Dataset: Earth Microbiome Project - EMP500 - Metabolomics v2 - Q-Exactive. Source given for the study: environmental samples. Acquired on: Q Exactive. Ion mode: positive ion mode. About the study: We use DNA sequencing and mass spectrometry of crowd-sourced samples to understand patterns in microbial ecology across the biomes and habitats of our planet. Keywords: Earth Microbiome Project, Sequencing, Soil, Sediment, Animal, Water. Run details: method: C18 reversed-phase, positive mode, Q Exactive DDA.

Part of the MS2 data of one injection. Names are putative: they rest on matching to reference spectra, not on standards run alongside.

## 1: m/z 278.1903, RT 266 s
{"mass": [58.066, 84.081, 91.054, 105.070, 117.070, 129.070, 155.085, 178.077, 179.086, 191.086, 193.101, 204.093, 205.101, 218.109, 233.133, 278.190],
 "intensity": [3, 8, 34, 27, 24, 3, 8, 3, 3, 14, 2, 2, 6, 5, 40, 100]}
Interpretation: Amitriptyline, C20H23N, [M+H]+, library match (level 2). SMILES CN(C)CCC=C1c2ccccc2CCc2ccccc21. Belongs to Dibenzocycloheptenes.
Fragment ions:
  58.066 C3H8N+ dimethyliminium
  84.081 C5H10N+
  91.054 C7H7+ benzyl/tropylium
  105.070 C8H9+
  117.070 C9H9+
  129.070 C10H9+
  155.085 C12H11+
  179.086 C14H11+ (C6H13N lost)
  191.086 C15H11+ (C5H13N lost)
  193.101 C15H13+ (C5H11N lost)
  205.101 C16H13+ (C4H11N lost)
  218.109 C17H14+•
  233.133 C18H17+ (C2H7N lost)
  278.190 precursor

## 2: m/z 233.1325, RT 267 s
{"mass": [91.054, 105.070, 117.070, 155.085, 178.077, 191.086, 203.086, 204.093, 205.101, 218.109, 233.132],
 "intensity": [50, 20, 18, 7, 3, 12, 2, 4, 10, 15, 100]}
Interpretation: Ion formula C18H17+; adduct and structure open.
Fragment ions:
  91.054 C7H7+
  105.070 C8H9+
  117.070 C9H9+
  155.085 C12H11+ (C6H6 lost)
  191.086 C15H11+ (C3H6 lost)
  203.086 C16H11+ (C2H6 lost)
  205.101 C16H13+ (C2H4 lost)
  218.109 C17H14+•
  233.132 precursor

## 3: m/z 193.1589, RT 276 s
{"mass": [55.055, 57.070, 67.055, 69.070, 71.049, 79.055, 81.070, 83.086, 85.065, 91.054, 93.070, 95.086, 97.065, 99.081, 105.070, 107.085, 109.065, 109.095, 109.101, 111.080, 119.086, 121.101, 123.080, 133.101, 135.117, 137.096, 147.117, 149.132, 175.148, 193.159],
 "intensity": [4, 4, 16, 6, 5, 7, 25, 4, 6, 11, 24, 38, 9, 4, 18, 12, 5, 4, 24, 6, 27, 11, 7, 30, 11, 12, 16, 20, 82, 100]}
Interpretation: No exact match. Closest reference: 12-Hydroxy lauric acid, O=C(O)CCCCCCCCCCCO ([M+H-2H2O]+ 181.1587), shifted by +12.0000 (+C). That gives C13H21O+.
Fragment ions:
  55.055 C4H7+
  57.070 C4H9+
  67.055 C5H7+
  69.070 C5H9+
  71.049 C4H7O+
  79.055 C6H7+
  81.070 C6H9+
  83.086 C6H11+
  85.065 C5H9O+
  91.054 C7H7+
  93.070 C7H9+
  95.086 C7H11+ (C6H10O lost)
  97.065 C6H9O+ (C7H12 lost)
  99.081 C6H11O+ (C7H10 lost)
  105.070 C8H9+ (C5H12O lost)
  107.085 C8H11+ (C5H10O lost)
  109.065 C7H9O+ (C6H12 lost)
  109.101 C8H13+ (C5H8O lost)
  111.080 C7H11O+ (C6H10 lost)
  119.086 C9H11+ (C4H10O lost)
  121.101 C9H13+ (C4H8O lost)
  123.080 C8H11O+ (C5H10 lost)
  133.101 C10H13+ (C3H8O lost)
  135.117 C10H15+ (C3H6O lost)
  137.096 C9H13O+ (C4H8 lost)
  147.117 C11H15+ (C2H6O lost)
  149.132 C11H17+ (C2H4O lost)
  175.148 C13H19+ (H2O lost)
  193.159 precursor

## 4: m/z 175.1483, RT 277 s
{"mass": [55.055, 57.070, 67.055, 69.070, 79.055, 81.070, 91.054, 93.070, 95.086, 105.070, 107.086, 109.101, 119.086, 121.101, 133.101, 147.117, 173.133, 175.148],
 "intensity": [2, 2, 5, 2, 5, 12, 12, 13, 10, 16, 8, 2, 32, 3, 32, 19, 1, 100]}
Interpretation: Ion formula C13H19+; adduct and structure open. Possibly formed in the source.
Fragment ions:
  55.055 C4H7+
  57.070 C4H9+
  67.055 C5H7+
  69.070 C5H9+
  79.055 C6H7+ (C7H12 lost)
  81.070 C6H9+ (C7H10 lost)
  91.054 C7H7+ (C6H12 lost)
  93.070 C7H9+ (C6H10 lost)
  95.086 C7H11+ (C6H8 lost)
  105.070 C8H9+ (C5H10 lost)
  107.086 C8H11+ (C5H8 lost)
  109.101 C8H13+ (C5H6 lost)
  119.086 C9H11+ (C4H8 lost)
  121.101 C9H13+ (C4H6 lost)
  133.101 C10H13+ (C3H6 lost)
  147.117 C11H15+ (C2H4 lost)
  175.148 precursor

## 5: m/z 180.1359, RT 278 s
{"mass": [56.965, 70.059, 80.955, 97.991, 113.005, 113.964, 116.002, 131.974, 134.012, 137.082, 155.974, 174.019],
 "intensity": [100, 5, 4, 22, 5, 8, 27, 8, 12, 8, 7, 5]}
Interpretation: Not annotated.

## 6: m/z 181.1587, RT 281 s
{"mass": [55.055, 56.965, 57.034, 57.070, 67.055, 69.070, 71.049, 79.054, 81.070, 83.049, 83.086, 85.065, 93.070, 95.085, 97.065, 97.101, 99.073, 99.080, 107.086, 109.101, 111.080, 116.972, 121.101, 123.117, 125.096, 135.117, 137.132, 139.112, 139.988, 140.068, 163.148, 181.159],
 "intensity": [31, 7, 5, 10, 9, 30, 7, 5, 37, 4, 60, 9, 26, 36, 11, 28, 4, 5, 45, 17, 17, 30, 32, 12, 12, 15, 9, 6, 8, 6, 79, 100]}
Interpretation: Ion formula C12H21O+; adduct and structure open.
Fragment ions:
  55.055 C4H7+
  57.034 C3H5O+
  57.070 C4H9+
  67.055 C5H7+
  69.070 C5H9+
  71.049 C4H7O+
  79.054 C6H7+
  81.070 C6H9+
  83.049 C5H7O+ (C7H14 lost)
  83.086 C6H11+ (C6H10O lost)
  85.065 C5H9O+ (C7H12 lost)
  93.070 C7H9+ (C5H12O lost)
  95.085 C7H11+ (C5H10O lost)
  97.065 C6H9O+ (C6H12 lost)
  97.101 C7H13+ (C5H8O lost)
  99.080 C6H11O+ (C6H10 lost)
  107.086 C8H11+ (C4H10O lost)
  109.101 C8H13+ (C4H8O lost)
  111.080 C7H11O+ (C5H10 lost)
  121.101 C9H13+ (C3H8O lost)
  123.117 C9H15+ (C3H6O lost)
  125.096 C8H13O+ (C4H8 lost)
  135.117 C10H15+ (C2H6O lost)
  137.132 C10H17+ (C2H4O lost)
  139.112 C9H15O+ (C3H6 lost)
  163.148 C12H19+ (H2O lost)
  181.159 precursor

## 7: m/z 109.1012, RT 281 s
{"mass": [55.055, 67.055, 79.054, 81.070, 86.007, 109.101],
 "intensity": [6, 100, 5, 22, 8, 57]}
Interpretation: Ion formula C8H13+; adduct and structure open.
Fragment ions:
  55.055 C4H7+ (C4H6 lost)
  67.055 C5H7+ (C3H6 lost)
  79.054 C6H7+ (C2H6 lost)
  81.070 C6H9+ (C2H4 lost)
  109.101 precursor

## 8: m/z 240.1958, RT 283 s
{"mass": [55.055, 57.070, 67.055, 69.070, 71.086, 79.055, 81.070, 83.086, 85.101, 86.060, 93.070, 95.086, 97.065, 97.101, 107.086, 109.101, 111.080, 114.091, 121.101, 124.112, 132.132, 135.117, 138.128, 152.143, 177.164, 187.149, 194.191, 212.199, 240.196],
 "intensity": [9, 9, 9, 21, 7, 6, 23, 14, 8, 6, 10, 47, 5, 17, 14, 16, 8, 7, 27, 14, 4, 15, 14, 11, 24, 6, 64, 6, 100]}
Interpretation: Ion formula C14H26NO2+; adduct and structure open.
Candidates, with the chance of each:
  14-amino-14-oxotetradecanoic acid, NC(=O)CCCCCCCCCCCCC(=O)O as [M+H-H2O]+ (in silico): 0.11
  azacyclopentadecane-2,15-dione, O=C1CCCCCCCCCCCCC(=O)N1 as [M+H]+: 0.09
  13-cyanotridecanoic acid, N#CCCCCCCCCCCCCC(=O)O as [M+H]+: 0.05
  other: 0.75
Fragment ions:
  55.055 C4H7+
  57.070 C4H9+
  67.055 C5H7+
  69.070 C5H9+
  71.086 C5H11+
  79.055 C6H7+
  81.070 C6H9+
  83.086 C6H11+
  85.101 C6H13+
  86.060 C4H8NO+
  93.070 C7H9+
  95.086 C7H11+
  97.065 C6H9O+
  97.101 C7H13+
  107.086 C8H11+
  109.101 C8H13+
  111.080 C7H11O+
  114.091 C6H12NO+
  121.101 C9H13+
  124.112 C8H14N+
  135.117 C10H15+
  138.128 C9H16N+
  152.143 C10H18N+ (C4H8O2 lost)
  177.164 C13H21+ (CH5NO2 lost)
  187.149 C14H19+ (2 H2O + NH3 lost)
  194.191 C13H24N+ (CH2O2 lost)
  240.196 precursor

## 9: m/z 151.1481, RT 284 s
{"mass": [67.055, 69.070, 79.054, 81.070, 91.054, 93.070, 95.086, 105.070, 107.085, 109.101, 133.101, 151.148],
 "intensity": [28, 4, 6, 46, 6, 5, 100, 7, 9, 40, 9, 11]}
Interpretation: Ion formula C11H19+; adduct and structure open.
Fragment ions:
  67.055 C5H7+ (C6H12 lost)
  69.070 C5H9+ (C6H10 lost)
  79.054 C6H7+ (C5H12 lost)
  81.070 C6H9+ (C5H10 lost)
  93.070 C7H9+ (C4H10 lost)
  95.086 C7H11+ (C4H8 lost)
  107.085 C8H11+ (C3H8 lost)
  109.101 C8H13+ (C3H6 lost)
  151.148 precursor

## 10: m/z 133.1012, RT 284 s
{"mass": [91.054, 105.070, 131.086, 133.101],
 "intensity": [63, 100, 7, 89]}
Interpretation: Ion formula C10H13+; adduct and structure open.
Fragment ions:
  91.054 C7H7+ (C3H6 lost)
  105.070 C8H9+ (C2H4 lost)
  133.101 precursor

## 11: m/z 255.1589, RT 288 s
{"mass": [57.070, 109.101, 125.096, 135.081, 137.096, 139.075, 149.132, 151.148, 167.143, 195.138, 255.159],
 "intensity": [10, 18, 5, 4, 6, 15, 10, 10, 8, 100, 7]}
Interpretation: Ion C14H23O4+, likely [M+H]+ of C14H22O4; structure open.
Fragment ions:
  57.070 C4H9+
  109.101 C8H13+
  125.096 C8H13O+
  135.081 C9H11O+
  137.096 C9H13O+
  139.075 C8H11O2+
  149.132 C11H17+
  151.148 C11H19+
  167.143 C11H19O+ (C3H4O3 lost)
  195.138 C12H19O2+ (C2H4O2 lost)
  255.159 precursor

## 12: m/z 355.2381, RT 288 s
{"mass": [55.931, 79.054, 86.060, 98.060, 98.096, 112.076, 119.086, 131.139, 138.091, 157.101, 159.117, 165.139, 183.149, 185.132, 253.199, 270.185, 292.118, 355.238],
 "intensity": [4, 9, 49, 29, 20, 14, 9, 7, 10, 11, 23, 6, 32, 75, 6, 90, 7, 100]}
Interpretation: Ion formula probably C22H31N2O2+.
Fragment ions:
  79.054 C6H7+
  86.060 C4H8NO+
  98.060 C5H8NO+
  98.096 C6H12N+
  112.076 C6H10NO+
  119.086 C9H11+
  138.091 C8H12NO+
  157.101 C12H13+
  159.117 C12H15+
  165.139 C10H17N2+
  183.149 C10H19N2O+
  185.132 C14H17+
  270.185 C18H24NO+ (C4H7NO lost)
  355.238 precursor

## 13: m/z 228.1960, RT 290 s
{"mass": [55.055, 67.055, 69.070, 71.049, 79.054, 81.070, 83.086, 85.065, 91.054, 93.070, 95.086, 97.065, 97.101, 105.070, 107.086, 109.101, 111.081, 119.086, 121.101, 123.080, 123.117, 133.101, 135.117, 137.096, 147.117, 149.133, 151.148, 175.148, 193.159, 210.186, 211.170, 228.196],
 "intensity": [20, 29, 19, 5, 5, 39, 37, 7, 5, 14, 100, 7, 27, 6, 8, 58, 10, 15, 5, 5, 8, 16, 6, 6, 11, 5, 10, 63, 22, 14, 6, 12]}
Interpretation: Ion formula C13H26NO2+; adduct and structure open. Likely class: Fatty Acyls.
Fragment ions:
  55.055 C4H7+
  67.055 C5H7+
  69.070 C5H9+
  71.049 C4H7O+
  79.054 C6H7+
  81.070 C6H9+
  83.086 C6H11+
  85.065 C5H9O+
  91.054 C7H7+
  93.070 C7H9+
  95.086 C7H11+
  97.065 C6H9O+
  97.101 C7H13+
  105.070 C8H9+
  107.086 C8H11+
  109.101 C8H13+
  111.081 C7H11O+
  119.086 C9H11+
  121.101 C9H13+
  123.080 C8H11O+
  123.117 C9H15+
  133.101 C10H13+ (C3H13NO2 lost)
  135.117 C10H15+ (C3H11NO2 lost)
  147.117 C11H15+ (C2H11NO2 lost)
  149.133 C11H17+ (C2H9NO2 lost)
  151.148 C11H19+ (C2H7NO2 lost)
  175.148 C13H19+ (2 H2O + NH3 lost)
  193.159 C13H21O+ (H2O + NH3 lost)
  210.186 C13H24NO+ (H2O lost)
  211.170 C13H23O2+ (NH3 lost)
  228.196 precursor

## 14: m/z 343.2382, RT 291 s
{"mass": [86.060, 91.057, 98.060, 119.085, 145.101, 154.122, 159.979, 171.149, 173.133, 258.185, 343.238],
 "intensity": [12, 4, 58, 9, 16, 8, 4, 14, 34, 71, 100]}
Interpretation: Formula only (level 4): C21H30N2O2, [M+H]+.
Fragment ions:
  86.060 C4H8NO+
  98.060 C5H8NO+
  119.085 C9H11+
  145.101 C11H13+
  154.122 C9H16NO+
  171.149 C9H19N2O+
  173.133 C13H17+
  258.185 C17H24NO+ (C4H7NO lost)
  343.238 precursor

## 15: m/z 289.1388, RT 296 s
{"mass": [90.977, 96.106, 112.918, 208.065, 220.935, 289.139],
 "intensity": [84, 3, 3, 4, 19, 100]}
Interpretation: No annotation.

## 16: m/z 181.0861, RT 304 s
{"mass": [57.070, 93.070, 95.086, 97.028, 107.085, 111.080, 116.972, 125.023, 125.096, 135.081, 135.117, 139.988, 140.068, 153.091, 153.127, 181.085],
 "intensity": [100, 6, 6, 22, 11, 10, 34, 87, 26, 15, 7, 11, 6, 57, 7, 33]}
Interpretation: Ion formula C10H13O3+; adduct and structure open.
Fragment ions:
  57.070 C4H9+
  93.070 C7H9+ (C3H4O3 lost)
  95.086 C7H11+ (C3H2O3 lost)
  97.028 C5H5O2+ (C5H8O lost)
  107.085 C8H11+ (C2H2O3 lost)
  111.080 C7H11O+ (C3H2O2 lost)
  125.023 C6H5O3+ (C4H8 lost)
  125.096 C8H13O+ (C2O2 lost)
  135.081 C9H11O+ (CH2O2 lost)
  153.091 C9H13O2+ (CO lost)
  181.085 precursor

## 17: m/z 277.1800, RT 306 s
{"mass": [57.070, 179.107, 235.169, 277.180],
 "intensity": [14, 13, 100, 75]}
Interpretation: Ion formula C17H25O3+; adduct and structure open.
Fragment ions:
  57.070 C4H9+
  179.107 C11H15O2+ (C6H10O lost)
  235.169 C15H23O2+ (C2H2O lost)
  277.180 precursor

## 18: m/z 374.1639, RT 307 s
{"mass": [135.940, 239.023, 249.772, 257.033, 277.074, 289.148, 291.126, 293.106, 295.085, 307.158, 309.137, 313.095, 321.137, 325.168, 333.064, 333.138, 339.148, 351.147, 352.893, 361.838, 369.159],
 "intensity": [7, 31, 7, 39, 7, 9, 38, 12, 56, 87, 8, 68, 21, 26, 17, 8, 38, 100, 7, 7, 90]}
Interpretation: No annotation.
